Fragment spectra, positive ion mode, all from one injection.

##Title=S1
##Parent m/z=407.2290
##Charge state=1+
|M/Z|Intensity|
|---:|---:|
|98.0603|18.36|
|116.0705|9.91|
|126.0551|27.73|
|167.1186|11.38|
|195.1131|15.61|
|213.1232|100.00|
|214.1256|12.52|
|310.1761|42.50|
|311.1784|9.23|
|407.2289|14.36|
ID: C20H31N4O5+; most likely C20H30N4O5 as [M+H]+. No structure assigned. tR 70 s.
Possible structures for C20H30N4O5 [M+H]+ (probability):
O=C(O)C1CCCN1C(=O)C1CCCN1C(=O)C1CCCN1C(=O)C1CCCN1 (in silico): 0.22
O=C(OC(=O)C1CCCN1C(=O)C1CCCN1)C1CCCN1C(=O)C1CCCN1: 0.04
none of these: 0.74
Assigned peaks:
98.0603 = C5H8NO+
116.0705 = C5H10NO2+
126.0551 = C6H8NO2+
167.1186 = C9H15N2O+
195.1131 = C10H15N2O2+
213.1232 = C10H17N2O3+
310.1761 = C15H24N3O4+ (C5H7NO lost)
407.2289 = C20H31N4O5+ (precursor)

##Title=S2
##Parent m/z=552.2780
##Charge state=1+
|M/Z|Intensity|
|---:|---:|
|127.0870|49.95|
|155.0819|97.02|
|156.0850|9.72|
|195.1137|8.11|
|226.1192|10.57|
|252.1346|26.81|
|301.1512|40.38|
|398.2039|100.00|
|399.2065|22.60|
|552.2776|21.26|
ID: C24H38N7O8+; most likely C24H37N7O8 as [M+H]+. No structure assigned. Likely class: Polypeptides. tR 37 s.
Possible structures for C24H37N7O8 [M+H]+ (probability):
NCC(=O)N1CCCC1C(=O)N1CCCC1C(=O)N1CCCC1C(=O)NC(CCC(N)=O)C(=O)NCC(=O)O (in silico): 0.22
none of these: 0.78
Assigned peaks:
127.0870 = C6H11N2O+
155.0819 = C7H11N2O2+
195.1137 = C10H15N2O2+
226.1192 = C10H16N3O3+
252.1346 = C12H18N3O3+
301.1512 = C12H21N4O5+
398.2039 = C17H28N5O6+
552.2776 = C24H38N7O8+ (precursor)

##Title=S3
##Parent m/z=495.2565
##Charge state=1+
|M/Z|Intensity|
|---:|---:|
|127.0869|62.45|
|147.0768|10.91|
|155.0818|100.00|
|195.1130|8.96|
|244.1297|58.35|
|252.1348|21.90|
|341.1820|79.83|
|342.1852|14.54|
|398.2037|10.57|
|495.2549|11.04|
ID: C22H35N6O7+; most likely C22H34N6O7 as [M+H]+. No structure assigned. Likely class: Polypeptides. tR 33 s.
Possible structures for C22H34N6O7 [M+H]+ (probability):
NCC(=O)N1CCCC1C(=O)N1CCCC1C(=O)N1CCCC1C(=O)NC(CCC(N)=O)C(=O)O (in silico): 0.23
none of these: 0.77
Assigned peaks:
127.0869 = C6H11N2O+
147.0768 = C5H11N2O3+
155.0818 = C7H11N2O2+
195.1130 = C10H15N2O2+
244.1297 = C10H18N3O4+
252.1348 = C12H18N3O3+
341.1820 = C15H25N4O5+
398.2037 = C17H28N5O6+ (C5H7NO lost)
495.2549 = C22H35N6O7+ (precursor)

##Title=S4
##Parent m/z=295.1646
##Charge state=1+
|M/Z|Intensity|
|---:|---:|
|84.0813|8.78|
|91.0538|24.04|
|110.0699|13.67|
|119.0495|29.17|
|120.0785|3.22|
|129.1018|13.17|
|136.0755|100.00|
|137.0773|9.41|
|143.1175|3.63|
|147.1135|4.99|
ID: [M+H]+ of C15H22N2O4: H-Tyr-Leu-OH, CC(C)CC(NC(=O)C(N)Cc1ccc(O)cc1)C(=O)O, or an isomer much like it. Likely class: Carboxylic acids and derivatives. tR 163 s.
Possible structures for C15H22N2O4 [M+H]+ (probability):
H-Tyr-Leu-OH, CC(C)CC(NC(=O)C(N)Cc1ccc(O)cc1)C(=O)O: 0.39
H-Tyr-Ile-OH, CCC(C)C(NC(=O)C(N)Cc1ccc(O)cc1)C(=O)O: 0.09
none of these: 0.52
Assigned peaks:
84.0813 = C5H10N+
91.0538 = C7H7+
119.0495 = C8H7O+
129.1018 = C6H13N2O+
136.0755 = C8H10NO+
147.1135 = C6H15N2O2+

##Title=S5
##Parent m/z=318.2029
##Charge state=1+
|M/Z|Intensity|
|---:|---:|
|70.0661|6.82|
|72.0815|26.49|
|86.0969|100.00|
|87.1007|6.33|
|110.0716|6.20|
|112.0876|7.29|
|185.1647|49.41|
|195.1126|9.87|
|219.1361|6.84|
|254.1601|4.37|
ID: C14H28N3O5+; most likely C14H27N3O5 as [M+H]+. No structure assigned. Likely class: Polypeptides. tR 50 s.
Assigned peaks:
70.0661 = C4H8N+
72.0815 = C4H10N+
86.0969 = C5H12N+
110.0716 = C5H8N3+
112.0876 = C5H10N3+
185.1647 = C10H21N2O+

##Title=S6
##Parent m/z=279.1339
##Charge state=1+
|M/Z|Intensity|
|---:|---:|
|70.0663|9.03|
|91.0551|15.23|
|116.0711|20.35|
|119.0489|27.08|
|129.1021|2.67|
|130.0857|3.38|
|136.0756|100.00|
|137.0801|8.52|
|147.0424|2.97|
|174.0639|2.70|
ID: C14H18N2O4, [M+H]+: tyrosyl-proline or an isomer (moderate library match). NC(Cc1ccc(O)cc1)C(=O)N1CCCC1C(=O)O. Class: Carboxylic acids and derivatives. tR 81 s.
Assigned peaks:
70.0663 = C4H8N+
91.0551 = C7H7+
116.0711 = C5H10NO2+
119.0489 = C8H7O+
136.0756 = C8H10NO+

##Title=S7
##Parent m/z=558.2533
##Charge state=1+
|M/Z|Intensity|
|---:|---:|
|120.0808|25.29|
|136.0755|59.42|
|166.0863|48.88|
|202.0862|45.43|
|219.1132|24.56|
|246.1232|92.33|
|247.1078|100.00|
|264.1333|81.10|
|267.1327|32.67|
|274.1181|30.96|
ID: C27H36N5O8+; most likely C27H35N5O8 as [M+H]+. No structure assigned. tR 197 s.
Possible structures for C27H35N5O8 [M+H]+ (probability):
CC(O)C(NC(=O)C(Cc1ccc(O)cc1)NC(=O)C(N)CCC(N)=O)C(=O)NC(Cc1ccccc1)C(=O)O (in silico): 0.23
none of these: 0.77
Assigned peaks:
120.0808 = C8H10N+
136.0755 = C8H10NO+
166.0863 = C9H12NO2+
202.0862 = C12H12NO2+
219.1132 = C12H15N2O2+
246.1232 = C13H16N3O2+
247.1078 = C13H15N2O3+
264.1333 = C13H18N3O3+
274.1181 = C14H16N3O3+

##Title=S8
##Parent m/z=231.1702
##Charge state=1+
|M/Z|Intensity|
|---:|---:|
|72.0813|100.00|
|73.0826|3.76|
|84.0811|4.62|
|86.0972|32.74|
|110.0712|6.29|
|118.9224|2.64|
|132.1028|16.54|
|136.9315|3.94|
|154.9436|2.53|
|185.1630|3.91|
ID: C11H23N2O3+; most likely C11H22N2O3 as [M+H]+. No structure assigned. Likely class: Carboxylic acids and derivatives. tR 83 s.
Assigned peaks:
72.0813 = C4H10N+
84.0811 = C5H10N+
86.0972 = C5H12N+
132.1028 = C6H14NO2+ (C5H9NO lost)

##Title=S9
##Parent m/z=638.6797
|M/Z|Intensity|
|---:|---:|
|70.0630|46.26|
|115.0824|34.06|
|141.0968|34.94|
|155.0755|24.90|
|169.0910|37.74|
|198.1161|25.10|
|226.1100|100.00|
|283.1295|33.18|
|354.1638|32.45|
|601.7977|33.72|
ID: No confident match or formula. tR 181 s.

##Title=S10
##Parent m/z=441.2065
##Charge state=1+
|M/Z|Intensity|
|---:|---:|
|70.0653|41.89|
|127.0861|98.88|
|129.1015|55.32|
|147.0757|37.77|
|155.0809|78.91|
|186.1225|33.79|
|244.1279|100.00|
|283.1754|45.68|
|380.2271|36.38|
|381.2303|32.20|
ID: C18H29N6O7+; most likely C18H28N6O7 as [M+H]+. No structure assigned. tR 138 s.
Possible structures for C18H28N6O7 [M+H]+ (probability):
NC(=O)CCC(NC(=O)C1CCCN1C(=O)C1CCCN1C(=O)CNC(N)=O)C(=O)O (in silico): 0.17
none of these: 0.83
Assigned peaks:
70.0653 = C4H8N+
127.0861 = C6H11N2O+
244.1279 = C8H16N6O3+•

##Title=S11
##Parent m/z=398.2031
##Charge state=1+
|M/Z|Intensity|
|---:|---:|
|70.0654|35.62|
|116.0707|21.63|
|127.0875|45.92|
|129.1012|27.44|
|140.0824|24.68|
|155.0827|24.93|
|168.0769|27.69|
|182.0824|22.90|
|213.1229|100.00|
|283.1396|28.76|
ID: C17H28N5O6+; most likely C17H27N5O6 as [M+H]+. No structure assigned. Likely class: Polypeptides. tR 57 s.
Possible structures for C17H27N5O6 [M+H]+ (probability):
NC(=O)CCC(N)C(=O)NCC(=O)N1CCCC1C(=O)N1CCCC1C(=O)O (in silico): 0.19
none of these: 0.81
Assigned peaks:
70.0654 = C4H8N+
116.0707 = C5H10NO2+
127.0875 = C6H11N2O+
140.0824 = C6H10N3O+
155.0827 = C7H11N2O2+
168.0769 = C7H10N3O2+
182.0824 = C9H12NO3+
213.1229 = C10H17N2O3+
283.1396 = C12H19N4O4+

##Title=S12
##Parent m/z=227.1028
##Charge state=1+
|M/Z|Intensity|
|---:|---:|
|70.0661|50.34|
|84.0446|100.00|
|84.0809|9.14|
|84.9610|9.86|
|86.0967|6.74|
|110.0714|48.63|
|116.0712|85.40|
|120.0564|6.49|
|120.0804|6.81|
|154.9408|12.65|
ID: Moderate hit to PyroGlu-Pro, N1C(=O)CCC1C(=O)N1CCCC1C(=O)O; C10H14N2O4 as [M+H]+. The formula is firmer than the structure. Compound class: Carboxylic acids and derivatives. tR 57 s.
Assigned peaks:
70.0661 = C4H8N+
84.0446 = C4H6NO+
84.0809 = C5H10N+
116.0712 = C5H10NO2+

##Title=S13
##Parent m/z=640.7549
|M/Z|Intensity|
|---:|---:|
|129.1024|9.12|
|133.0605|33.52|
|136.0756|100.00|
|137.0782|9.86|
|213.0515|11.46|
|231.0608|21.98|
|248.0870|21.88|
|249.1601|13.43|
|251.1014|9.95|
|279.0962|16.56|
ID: Unknown. tR 200 s.

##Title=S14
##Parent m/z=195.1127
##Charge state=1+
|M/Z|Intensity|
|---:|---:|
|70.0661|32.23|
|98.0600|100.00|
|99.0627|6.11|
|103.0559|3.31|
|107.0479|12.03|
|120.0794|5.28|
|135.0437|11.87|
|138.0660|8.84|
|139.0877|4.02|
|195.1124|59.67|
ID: Ion formula C10H15N2O2+; adduct and structure open. tR 101 s.
Assigned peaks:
70.0661 = C4H8N+
98.0600 = C5H8NO+ (C5H7NO lost)
135.0437 = C8H7O2+ (C2H8N2 lost)
139.0877 = C7H11N2O+ (C3H4O lost)
195.1124 = C10H15N2O2+ (precursor)

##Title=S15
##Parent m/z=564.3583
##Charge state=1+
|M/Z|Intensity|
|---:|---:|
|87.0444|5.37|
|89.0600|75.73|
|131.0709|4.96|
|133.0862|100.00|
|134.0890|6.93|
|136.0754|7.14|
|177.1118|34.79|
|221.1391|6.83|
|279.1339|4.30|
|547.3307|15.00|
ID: C24H50O13, [M+NH4]+: dodecaethylene glycol or an isomer (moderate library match). OCCOCCOCCOCCOCCOCCOCCOCCOCCOCCOCCOCCO. Belongs to Organooxygen compounds. tR 211 s.
Assigned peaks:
87.0444 = C4H7O2+
89.0600 = C4H9O2+
131.0709 = C6H11O3+
133.0862 = C6H13O3+
177.1118 = C8H17O4+
221.1391 = C10H21O5+
547.3307 = C24H51O13+ (NH3 lost)

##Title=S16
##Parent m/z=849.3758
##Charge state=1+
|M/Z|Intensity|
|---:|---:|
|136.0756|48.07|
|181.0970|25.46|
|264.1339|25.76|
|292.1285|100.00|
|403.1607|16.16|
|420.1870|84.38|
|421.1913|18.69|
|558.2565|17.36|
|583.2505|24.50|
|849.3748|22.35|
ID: C41H53N8O12+; most likely C41H52N8O12 as [M+H]+. No structure assigned. Likely class: Polypeptides. tR 208 s.
Possible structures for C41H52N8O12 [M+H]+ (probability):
CC(O)C(NC(=O)C(Cc1ccc(O)cc1)NC(=O)C(CCC(N)=O)NC(=O)C(CCC(N)=O)NC(=O)C(N)Cc1ccc(O)cc1)C(=O)NC(Cc1ccccc1)C(=O)O (in silico): 0.19
none of these: 0.81
Assigned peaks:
136.0756 = C8H10NO+
181.0970 = C9H13N2O2+
264.1339 = C13H18N3O3+
849.3748 = C41H53N8O12+ (precursor)

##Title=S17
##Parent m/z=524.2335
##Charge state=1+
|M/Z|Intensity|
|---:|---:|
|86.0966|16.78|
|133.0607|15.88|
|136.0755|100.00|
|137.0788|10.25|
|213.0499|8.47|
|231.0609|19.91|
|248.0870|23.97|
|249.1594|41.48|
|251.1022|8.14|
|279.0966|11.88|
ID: C23H34N5O9+; most likely C23H33N5O9 as [M+H]+. No structure assigned. Likely class: Polypeptides. tR 98 s.
Assigned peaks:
86.0966 = C5H12N+
133.0607 = C4H9N2O3+
136.0755 = C8H10NO+
231.0609 = C8H11N2O6+
248.0870 = C8H14N3O6+
249.1594 = C14H21N2O2+
251.1022 = C12H15N2O4+

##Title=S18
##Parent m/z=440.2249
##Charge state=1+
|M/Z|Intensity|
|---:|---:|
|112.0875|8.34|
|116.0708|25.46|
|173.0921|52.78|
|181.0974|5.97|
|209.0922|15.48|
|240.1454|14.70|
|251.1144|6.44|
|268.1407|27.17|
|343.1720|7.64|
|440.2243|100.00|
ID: C18H30N7O6+; most likely C18H29N7O6 as [M+H]+. No structure assigned. Likely class: Polypeptides. tR 55 s.
Possible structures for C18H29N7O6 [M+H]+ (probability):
N=C(N)NCCCC(NC(=O)C1CCC(=O)N1)C(=O)NCC(=O)N1CCCC1C(=O)O (in silico): 0.21
none of these: 0.79
Assigned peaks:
112.0875 = C5H10N3+
116.0708 = C5H10NO2+
173.0921 = C7H13N2O3+
181.0974 = C9H13N2O2+
209.0922 = C10H13N2O3+
251.1144 = C11H15N4O3+
268.1407 = C11H18N5O3+
343.1720 = C13H23N6O5+ (C5H7NO lost)
440.2243 = C18H30N7O6+ (precursor)

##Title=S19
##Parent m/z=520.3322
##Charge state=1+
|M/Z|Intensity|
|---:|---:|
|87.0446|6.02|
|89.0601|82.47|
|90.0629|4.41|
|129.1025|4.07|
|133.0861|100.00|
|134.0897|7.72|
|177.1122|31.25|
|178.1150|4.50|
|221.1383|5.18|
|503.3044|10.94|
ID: [M+NH4]+ of undecaethylene glycol (C22H46O12); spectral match. OCCOCCOCCOCCOCCOCCOCCOCCOCCOCCOCCO. Class: Organic oxygen compounds / Organooxygen compounds. tR 206 s.
Assigned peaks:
87.0446 = C4H7O2+
89.0601 = C4H9O2+
133.0861 = C6H13O3+
177.1122 = C8H17O4+
221.1383 = C10H21O5+
503.3044 = C22H47O12+ (NH3 lost)

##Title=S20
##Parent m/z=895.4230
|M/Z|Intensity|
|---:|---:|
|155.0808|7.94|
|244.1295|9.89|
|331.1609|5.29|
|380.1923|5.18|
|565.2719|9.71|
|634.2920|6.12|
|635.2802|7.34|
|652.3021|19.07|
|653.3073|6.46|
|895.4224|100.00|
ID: Not annotated. tR 98 s.

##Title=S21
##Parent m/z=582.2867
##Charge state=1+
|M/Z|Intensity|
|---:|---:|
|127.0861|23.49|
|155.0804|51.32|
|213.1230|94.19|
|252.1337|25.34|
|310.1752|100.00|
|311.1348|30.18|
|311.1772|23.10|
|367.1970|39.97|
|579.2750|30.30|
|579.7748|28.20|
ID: C25H40N7O9+; most likely C25H39N7O9 as [M+H]+. No structure assigned. tR 74 s.
Possible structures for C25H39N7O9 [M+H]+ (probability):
NC(=O)CCC(NC(=O)C(N)CO)C(=O)NCC(=O)N1CCCC1C(=O)N1CCCC1C(=O)N1CCCC1C(=O)O (in silico): 0.22
none of these: 0.78
Assigned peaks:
127.0861 = C6H11N2O+
155.0804 = C5H9N5O+•
213.1230 = C10H17N2O3+

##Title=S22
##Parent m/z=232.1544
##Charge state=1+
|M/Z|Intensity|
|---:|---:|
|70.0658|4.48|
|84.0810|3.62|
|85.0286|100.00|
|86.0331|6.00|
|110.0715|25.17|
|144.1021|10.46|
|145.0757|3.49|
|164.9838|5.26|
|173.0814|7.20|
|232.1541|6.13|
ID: Lipid: CAR 4:0 (C11H21NO4, [M+H]+). tR 66 s.
Assigned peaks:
70.0658 = C4H8N+
85.0286 = C4H5O2+
144.1021 = C7H14NO2+ (C4H8O2 lost)
173.0814 = C8H13O4+ (C3H9N lost)
232.1541 = C11H22NO4+ (precursor)

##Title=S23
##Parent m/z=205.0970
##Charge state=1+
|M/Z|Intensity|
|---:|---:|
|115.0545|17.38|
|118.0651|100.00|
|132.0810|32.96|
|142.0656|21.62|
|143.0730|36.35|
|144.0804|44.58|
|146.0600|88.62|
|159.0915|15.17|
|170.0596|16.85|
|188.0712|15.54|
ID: C11H12N2O2, seen as [M+H]+. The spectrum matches Tryptophan, NC(Cc1c[nH]c2ccccc12)C(=O)O (MSI level 2). Class: Organoheterocyclic compounds / Indoles and derivatives. tR 86 s.
Assigned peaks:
115.0545 = C9H7+ (C2H6N2O2 lost)
118.0651 = C8H8N+ (C3H5NO2 lost)
132.0810 = C9H10N+ (C2H3NO2 lost)
142.0656 = C10H8N+ (CH5NO2 lost)
143.0730 = C10H9N+•
144.0804 = C10H10N+ (CH3NO2 lost)
146.0600 = C9H8NO+ (C2H5NO lost)
159.0915 = C10H11N2+ tryptophan immonium
170.0596 = C11H8NO+ (H2O + NH3 lost)
188.0712 = C11H10NO2+ (NH3 lost)

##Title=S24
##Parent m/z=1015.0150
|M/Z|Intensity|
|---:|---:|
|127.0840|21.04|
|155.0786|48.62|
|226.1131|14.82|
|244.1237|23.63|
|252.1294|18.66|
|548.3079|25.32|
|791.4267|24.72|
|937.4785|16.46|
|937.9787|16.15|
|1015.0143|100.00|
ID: Unknown. tR 186 s.

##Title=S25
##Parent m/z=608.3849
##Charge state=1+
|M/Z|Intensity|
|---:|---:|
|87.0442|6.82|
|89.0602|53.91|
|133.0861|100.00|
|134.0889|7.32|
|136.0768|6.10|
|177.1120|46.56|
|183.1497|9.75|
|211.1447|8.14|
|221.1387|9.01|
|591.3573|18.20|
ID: C26H54O14, [M+NH4]+: HO-PEG13-OH or an isomer (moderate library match). OCCOCCOCCOCCOCCOCCOCCOCCOCCOCCOCCOCCOCCO. tR 216 s.
Assigned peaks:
87.0442 = C4H7O2+
89.0602 = C4H9O2+
133.0861 = C6H13O3+
177.1120 = C8H17O4+
221.1387 = C10H21O5+

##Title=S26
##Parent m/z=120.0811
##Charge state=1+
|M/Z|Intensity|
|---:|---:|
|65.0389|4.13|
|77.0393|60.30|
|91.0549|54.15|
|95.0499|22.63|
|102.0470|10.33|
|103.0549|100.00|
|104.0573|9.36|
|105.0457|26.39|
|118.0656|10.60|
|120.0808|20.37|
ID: Ion formula C8H10N+; adduct and structure open. tR 41 s.
Assigned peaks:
65.0389 = C5H5+ (C3H5N lost)
77.0393 = C6H5+ (C2H5N lost)
91.0549 = C7H7+ (CH3N lost)
102.0470 = C8H6+•
103.0549 = C8H7+ (NH3 lost)
120.0808 = C8H10N+ (precursor)

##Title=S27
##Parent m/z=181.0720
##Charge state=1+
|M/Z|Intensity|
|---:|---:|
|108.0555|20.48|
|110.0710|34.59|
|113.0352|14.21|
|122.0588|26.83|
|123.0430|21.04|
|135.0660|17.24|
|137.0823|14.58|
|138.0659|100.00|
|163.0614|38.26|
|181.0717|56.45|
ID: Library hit: Theobromine; C7H8N4O2; [M+H]+; Cn1cnc2c1c(=O)[nH]c(=O)n2C. (Organoheterocyclic compounds / Imidazopyrimidines). tR 78 s.
Assigned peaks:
108.0555 = C5H6N3+ (C2H3NO2 lost)
110.0710 = C5H8N3+ (C2HNO2 lost)
113.0352 = C4H5N2O2+ (C3H4N2 lost)
122.0588 = C5H6N4+•
123.0430 = C5H5N3O+•
135.0660 = C6H7N4+ (CH2O2 lost)
137.0823 = C6H9N4+ (CO2 lost)
138.0659 = C6H8N3O+ (HNCO lost)
163.0614 = C7H7N4O+ (H2O lost)
181.0717 = C7H9N4O2+ (precursor)

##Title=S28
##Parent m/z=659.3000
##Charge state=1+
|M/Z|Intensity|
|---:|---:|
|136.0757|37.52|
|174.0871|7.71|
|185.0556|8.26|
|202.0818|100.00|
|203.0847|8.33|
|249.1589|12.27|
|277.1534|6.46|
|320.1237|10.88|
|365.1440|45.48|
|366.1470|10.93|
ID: C31H43N6O10+; most likely C31H42N6O10 as [M+H]+. No structure assigned. tR 198 s.
Possible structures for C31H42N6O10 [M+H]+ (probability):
CC(C)CC(NC(=O)C(Cc1ccc(O)cc1)NC(=O)C(CC(N)=O)NC(=O)C(N)CO)C(=O)NC(Cc1ccc(O)cc1)C(=O)O (in silico): 0.11
none of these: 0.89
Assigned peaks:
136.0757 = C8H10NO+
174.0871 = C6H12N3O3+
185.0556 = C7H9N2O4+
202.0818 = C7H12N3O4+
320.1237 = C15H18N3O5+

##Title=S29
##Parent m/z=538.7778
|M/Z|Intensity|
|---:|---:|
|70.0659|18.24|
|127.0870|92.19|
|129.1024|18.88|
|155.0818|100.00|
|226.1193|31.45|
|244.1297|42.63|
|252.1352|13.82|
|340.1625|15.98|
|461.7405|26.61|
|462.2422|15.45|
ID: Unassigned. tR 47 s.

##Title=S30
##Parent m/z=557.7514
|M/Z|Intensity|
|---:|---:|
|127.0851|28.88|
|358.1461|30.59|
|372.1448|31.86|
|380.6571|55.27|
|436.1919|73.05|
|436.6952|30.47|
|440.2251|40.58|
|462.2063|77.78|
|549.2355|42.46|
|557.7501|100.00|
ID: Unassigned. tR 56 s.

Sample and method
Source: Homo sapiens
Acquired on: maXis
Time: time point 3
Material: saliva
Extract: methanol
Project: SEED - Saliva Metabolomics
